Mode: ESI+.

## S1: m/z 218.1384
78.0557 <13> (C2H8NO2+)
99.0448 <5> (C5H7O2+)
118.0863 <35> (C5H12NO2+)
146.9630 <5>
172.9425 <6>
172.9549 <18>
190.9665 <10>
200.1281 <100> (C10H18NO3+ (H2O lost))
201.1316 <17>
218.1416 <14>
What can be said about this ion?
Composition C10H20NO4+; not identified further. Confidence 0.99. Eluted at 0.4 min.

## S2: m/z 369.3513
57.0706 <14> (C4H9+)
67.0549 <7> (C5H7+)
69.0706 <17> (C5H9+)
71.0863 <15> (C5H11+)
81.0698 <37> (C6H9+)
83.0855 <28> (C6H11+)
93.0704 <6> (C7H9+)
95.0854 <43> (C7H11+)
97.1019 <9> (C7H13+)
105.0707 <8> (C8H9+)
107.0866 <20>
109.1011 <61> (C8H13+)
111.1177 <7> (C8H15+)
119.0866 <15>
121.1025 <24>
123.1182 <19>
133.1029 <24>
135.1185 <50>
137.1337 <7>
147.1167 <75> (C11H15+)
148.1212 <6>
149.1345 <21>
161.1322 <58> (C12H17+)
162.1369 <6>
163.1495 <8>
175.1507 <24>
189.1667 <19>
201.1653 <8>
203.1815 <7>
215.1826 <15>
217.1961 <5> (C16H25+)
229.1979 <5>
243.2130 <8>
259.2443 <9>
273.2589 <5> (C20H33+ (C7H12 lost))
369.3508 <100> (C27H45+ precursor)
Which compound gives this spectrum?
Composition C27H45+; not identified further. Class: Steroids and steroid derivatives. Confidence 1.00. Eluted at 0.0 min.

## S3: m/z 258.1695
58.0655 <58> (C3H8N+)
59.0691 <6>
81.0703 <6> (C6H9+)
84.0812 <9> (C5H10N+)
84.9603 <22>
85.0074 <4>
86.0969 <9> (C5H12N+)
88.9211 <4>
104.1070 <38> (C5H14NO+)
123.1181 <23>
206.9814 <6>
234.9558 <52>
236.9508 <18>
258.1690 <100> (C13H24NO4+ precursor)
What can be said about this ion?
C13H24NO4+; most likely C13H23NO4 as [M+H]+. No structure assigned. Confidence 0.92. Eluted at 0.3 min.
Candidates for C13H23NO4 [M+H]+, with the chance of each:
  0.45 4-oxo-4-(2,2,6,6-tetramethylpiperidin-4-yl)oxybutanoic acid, CC1(C)CC(OC(=O)CCC(=O)O)CC(C)(C)N1
  0.16 COC(=O)CC(=O)OC1CC(C)(C)NC(C)(C)C1
  0.39 none of these

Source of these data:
Acquired on: Q Exactive
Method: C18 RP-UHPLC, positive mode, Q Exactive
Run type: blank
Study: ONR HumanStudy
